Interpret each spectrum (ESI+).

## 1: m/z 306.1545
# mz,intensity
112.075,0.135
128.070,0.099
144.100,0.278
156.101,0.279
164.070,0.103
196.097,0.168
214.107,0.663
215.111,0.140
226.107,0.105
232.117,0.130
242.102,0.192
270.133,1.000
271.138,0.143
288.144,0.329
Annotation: C13H24NO7+; most likely C13H23NO7 as [M+H]+. No structure assigned. Class: Carboxylic acids and derivatives. Confidence 0.94. Retention time: 26 s.
Possible structures for C13H23NO7 [M+H]+ (probability): CCOC(=O)C1CCCN1CC(=O)C(O)C(O)C(O)CO (in silico) 0.15; CCOC(=O)C1CCCN1CC1(O)OC(CO)C(O)C1O (in silico) 0.03; CCOC(=O)C1CCCN1CC1(O)OCC(O)C(O)C1O (in silico) 0.03; none of these 0.79
Annotated peaks: 288.144 C13H22NO6+; 270.133 C13H20NO5+; 242.102 C11H16NO5+; 232.117 C10H18NO5+; 226.107 C11H16NO4+; 214.107 C10H16NO4+; 196.097 C10H14NO3+; 164.070 C9H10NO2+; 156.101 C8H14NO2+; 144.100 C7H14NO2+; 128.070 C6H10NO2+; 112.075 C6H10NO+

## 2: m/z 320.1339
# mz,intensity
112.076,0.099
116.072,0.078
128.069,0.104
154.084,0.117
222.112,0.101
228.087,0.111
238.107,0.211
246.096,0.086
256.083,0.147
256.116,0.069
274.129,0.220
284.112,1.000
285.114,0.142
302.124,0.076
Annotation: C13H22NO8+; most likely C13H21NO8 as [M+H]+. No structure assigned. Class: Carboxylic acids and derivatives. Confidence 0.96. Retention time: 29 s.
Possible structures for C13H21NO8 [M+H]+ (probability): CCOC(=O)C1CCCN1C(=O)C1OC(O)C(O)C(O)C1O (in silico) 0.15; none of these 0.85
Annotated peaks: 284.112 C13H18NO6+; 274.129 C12H20NO6+; 246.096 C10H16NO6+; 238.107 C12H16NO4+; 222.112 C12H16NO3+; 128.069 C6H10NO2+; 112.076 C6H10NO+

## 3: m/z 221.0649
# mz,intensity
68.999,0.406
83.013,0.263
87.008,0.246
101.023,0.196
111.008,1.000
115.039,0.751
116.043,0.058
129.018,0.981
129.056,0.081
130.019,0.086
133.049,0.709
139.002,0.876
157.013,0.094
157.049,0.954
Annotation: C8H13O7+; most likely C8H12O7 as [M+H]+. No structure assigned. Class: Carboxylic acids and derivatives. Confidence 0.97. Retention time: 50 s.
Possible structures for C8H12O7 [M+H]+ (probability): 2-(2-ethoxy-2-oxoethyl)-2-hydroxybutanedioic acid, CCOC(=O)CC(O)(CC(=O)O)C(=O)O 0.40; Citronensauredimethylester, COC(=O)CC(O)(CC(=O)OC)C(=O)O 0.04; 3-ethoxycarbonyl-3-hydroxypentanedioic acid, CCOC(=O)C(O)(CC(=O)O)CC(=O)O 0.03; none of these 0.53
Annotated peaks: 157.049 C7H9O4+; 157.013 C6H5O5+; 133.049 C5H9O4+; 129.018 C5H5O4+; 115.039 C5H7O3+; 111.008 C5H3O3+; 101.023 C4H5O3+; 87.008 C3H3O3+; 83.013 C4H3O2+

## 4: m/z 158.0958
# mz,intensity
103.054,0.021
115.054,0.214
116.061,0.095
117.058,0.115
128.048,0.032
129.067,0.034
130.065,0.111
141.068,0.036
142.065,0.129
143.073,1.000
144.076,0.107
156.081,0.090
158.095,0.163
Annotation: Ion formula C11H12N+; adduct and structure open. Possibly formed in the source. Confidence 1.00. Retention time: 113 s.
Annotated peaks: 158.095 precursor; 143.073 C10H9N+•; 142.065 C10H8N+; 130.065 C9H8N+; 115.054 C9H7+

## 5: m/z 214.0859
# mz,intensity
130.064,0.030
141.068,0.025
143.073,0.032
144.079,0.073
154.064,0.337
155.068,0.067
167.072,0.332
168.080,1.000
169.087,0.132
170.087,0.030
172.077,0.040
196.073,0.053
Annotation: C13H12NO2+; most likely C13H11NO2 as [M+H]+. No structure assigned. Confidence 0.95. Retention time: 115 s.
Possible structures for C13H11NO2 [M+H]+ (probability): 5-(1H-indol-3-yl)penta-2,4-dienoic acid, O=C(O)C=CC=Cc1c[nH]c2ccccc12 0.05; 2-(3H-pyrrolo[1,2-a]indol-3-yl)acetic acid, O=C(O)CC1C=Cn2c1cc1ccccc12 0.05; none of these 0.90
Annotated peaks: 169.087 C12H11N+•; 168.080 C12H10N+; 167.072 C12H9N+•; 154.064 C11H8N+

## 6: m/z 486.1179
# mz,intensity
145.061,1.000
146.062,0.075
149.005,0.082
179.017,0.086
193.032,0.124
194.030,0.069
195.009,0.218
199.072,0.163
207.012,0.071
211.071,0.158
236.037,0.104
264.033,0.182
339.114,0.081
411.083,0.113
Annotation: C19H24N3O10S+; most likely C19H23N3O10S as [M+H]+. No structure assigned. Class: Carboxylic acids and derivatives. Confidence 0.95. Retention time: 117 s.
Possible structures for C19H23N3O10S [M+H]+ (probability): NC(CCC(=O)NC(CSC(=Cc1ccc(O)c(O)c1)C(=O)O)C(=O)NCC(=O)O)C(=O)O 0.30; NC(CCC(=O)NC(CSc1c(C=CC(=O)O)ccc(O)c1O)C(=O)NCC(=O)O)C(=O)O 0.18; none of these 0.52
Annotated peaks: 236.037 C11H10NO3S+; 211.071 C9H11N2O4+; 195.009 C7H5N3O2S+•; 194.030 C5H8NO7+; 193.032 C10H9O2S+; 149.005 C8H5OS+; 145.061 C5H9N2O3+

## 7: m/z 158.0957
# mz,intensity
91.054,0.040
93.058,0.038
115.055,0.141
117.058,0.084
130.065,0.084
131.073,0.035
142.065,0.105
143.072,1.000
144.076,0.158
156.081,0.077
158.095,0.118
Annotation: Ion formula C11H12N+; adduct and structure open. Possibly formed in the source. Confidence 1.00. Retention time: 157 s.
Annotated peaks: 158.095 precursor; 143.072 C10H9N+•; 142.065 C10H8N+; 130.065 C9H8N+

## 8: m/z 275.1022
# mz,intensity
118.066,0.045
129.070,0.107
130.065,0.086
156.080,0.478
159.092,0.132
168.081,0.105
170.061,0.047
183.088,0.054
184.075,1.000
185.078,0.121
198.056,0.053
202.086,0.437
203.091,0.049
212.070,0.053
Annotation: C14H15N2O4+ fits the precursor and fragments; [M+H]+ of C14H14N2O4. Structure not assigned. Retention time: 182 s.
Annotated peaks: 212.070 C13H10NO2+; 202.086 C12H12NO2+; 184.075 C12H10NO+; 168.081 C12H10N+; 159.092 C10H11N2+; 156.080 C11H10N+; 130.065 C9H8N+; 129.070 C10H9+; 118.066 C8H8N+

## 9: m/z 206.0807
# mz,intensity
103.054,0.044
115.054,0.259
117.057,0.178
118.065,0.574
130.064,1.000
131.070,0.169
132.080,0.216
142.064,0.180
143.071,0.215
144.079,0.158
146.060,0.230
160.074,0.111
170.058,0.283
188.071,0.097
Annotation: Indolelactic acid, C11H11NO3, [M+H]+, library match (level 2). SMILES O=C(O)C(O)Cc1c[nH]c2ccccc12 Isomers are not excluded. Class: Organoheterocyclic compounds > Indoles and derivatives. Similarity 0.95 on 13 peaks. Retention time: 194 s.
Annotated peaks: 160.074 C10H10NO+; 146.060 C9H8NO+; 142.064 C10H8N+; 132.080 C9H10N+ (*Cc1c[nH]c2ccccc12); 130.064 C9H8N+ indolylmethyl (quinolinium); 118.065 C8H8N+ (*c1c[nH]c2ccccc12); 117.057 C8H7N+•; 115.054 C9H7+

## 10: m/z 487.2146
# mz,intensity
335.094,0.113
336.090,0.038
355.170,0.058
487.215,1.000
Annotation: C21H36NaO11+; most likely C21H36O11 as [M+Na]+. No structure assigned. Confidence 0.98. Retention time: 233 s.
Annotated peaks: 487.215 precursor; 355.170 C16H28NaO7+; 335.094 C11H20NaO10+

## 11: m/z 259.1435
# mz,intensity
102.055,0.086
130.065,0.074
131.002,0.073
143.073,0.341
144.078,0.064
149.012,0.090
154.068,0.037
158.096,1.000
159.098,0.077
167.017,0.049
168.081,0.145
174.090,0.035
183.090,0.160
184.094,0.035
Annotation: C15H19N2O2+; most likely C15H18N2O2 as [M+H]+. No structure assigned. Confidence 0.99. Retention time: 242 s.
Possible structures for C15H18N2O2 [M+H]+ (probability): CCOC(=O)C1Cc2c([nH]c3ccccc23)C(C)N1 0.41; CCOC(=O)C1NCc2[nH]c3ccccc3c2C1C 0.10; CCOC(=O)C1Cc2c[nH]c3cccc(c23)C(C)N1 (in silico) 0.03; none of these 0.46
Annotated peaks: 183.090 C12H11N2+; 168.081 C12H10N+; 158.096 C11H12N+; 143.073 C10H9N+•; 130.065 C9H8N+; 102.055 C4H8NO2+

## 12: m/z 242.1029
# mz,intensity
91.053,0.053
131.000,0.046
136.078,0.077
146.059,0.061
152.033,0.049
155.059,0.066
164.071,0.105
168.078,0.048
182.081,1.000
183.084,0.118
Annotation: No annotation. Retention time: 243 s.

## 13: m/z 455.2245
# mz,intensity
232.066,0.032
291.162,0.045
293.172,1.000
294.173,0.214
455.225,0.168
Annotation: C21H36NaO9+; most likely C21H36O9 as [M+Na]+. No structure assigned. Confidence 0.99. Retention time: 259 s.
Annotated peaks: 455.225 precursor; 293.172 C15H26NaO4+

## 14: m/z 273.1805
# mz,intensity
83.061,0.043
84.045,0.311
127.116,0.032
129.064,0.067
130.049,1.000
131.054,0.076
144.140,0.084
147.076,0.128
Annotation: C13H24N2O4, [M+H]+, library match (level 2). SMILES CCCCCCCC(=O)NC(CCC(N)=O)C(=O)O No standard was run, so an isomer is possible. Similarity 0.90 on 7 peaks. Retention time: 266 s.
Annotated peaks: 147.076 C5H11N2O3+ (*NC(CCC(N)=O)C(=O)O); 130.049 C5H8NO3+ (*C(CCC(N)=O)C(=O)O); 84.045 C4H6NO+; 83.061 C4H7N2+

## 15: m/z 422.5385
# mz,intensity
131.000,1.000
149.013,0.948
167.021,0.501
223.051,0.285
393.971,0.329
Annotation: No confident match or formula. Retention time: 295 s.

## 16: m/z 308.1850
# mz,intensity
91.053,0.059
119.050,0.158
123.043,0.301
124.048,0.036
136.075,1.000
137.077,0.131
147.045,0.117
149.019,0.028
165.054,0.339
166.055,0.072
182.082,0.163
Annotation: C17H25NO4, seen as [M+H]+. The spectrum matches Tyr-C8:0, CCCCCCCC(=O)NC(Cc1ccc(O)cc1)C(=O)O (MSI level 2). No standard was run, so an isomer is possible. Compound class: Organic acids and derivatives > Carboxylic acids and derivatives. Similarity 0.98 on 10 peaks. Retention time: 318 s.
Annotated peaks: 165.054 C9H9O3+ (*C(Cc1ccc(O)cc1)C(=O)O); 136.075 C8H10NO+ tyrosine immonium; 123.043 C7H7O2+; 119.050 C8H7O+; 91.053 C7H7+ benzyl/tropylium

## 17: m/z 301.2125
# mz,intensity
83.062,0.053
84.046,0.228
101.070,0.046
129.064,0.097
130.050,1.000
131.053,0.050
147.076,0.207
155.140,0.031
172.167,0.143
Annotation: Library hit: Gln-C10:0; C15H28N2O4; [M+H]+; C(CCCCCCCC)C(=O)NC(CCC(N)=O)C(=O)O. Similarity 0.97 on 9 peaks. Retention time: 318 s.
Annotated peaks: 147.076 C5H11N2O3+ (*NC(CCC(N)=O)C(=O)O); 130.050 C5H8NO3+ (*C(CCC(N)=O)C(=O)O); 101.070 C4H9N2O+

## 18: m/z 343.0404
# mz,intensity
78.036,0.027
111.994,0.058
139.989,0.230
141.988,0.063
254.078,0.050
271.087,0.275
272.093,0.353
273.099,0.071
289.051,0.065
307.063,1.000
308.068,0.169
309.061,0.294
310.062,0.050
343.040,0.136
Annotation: Best structure, with high confidence: Boscalid, O=C(Nc1ccccc1-c1ccc(Cl)cc1)c1cccnc1Cl (C18H12Cl2N2O, [M+H]+). Class: Benzene and substituted derivatives. Confidence 0.91. Retention time: 372 s.
Possible structures for C18H12Cl2N2O [M+H]+ (probability): Boscalid, O=C(Nc1ccccc1-c1ccc(Cl)cc1)c1cccnc1Cl 0.91; none of these 0.09
Annotated peaks: 343.040 precursor; 307.063 C18H12ClN2O+; 289.051 C18H10ClN2+; 139.989 C6H3ClNO+ (*C(=O)c1cccnc1Cl); 111.994 C5H3ClN+ (*c1cccnc1Cl)

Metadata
Source given for the study: food metagenome
Acquired on: maXis
Method: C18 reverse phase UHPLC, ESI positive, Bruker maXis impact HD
Setting: liquid
Food category: beverage_alcoholic
Extract: ethanol-water (9:1)
Material: beverage
Data set: GFOP - Food - Beverage - Data set 1
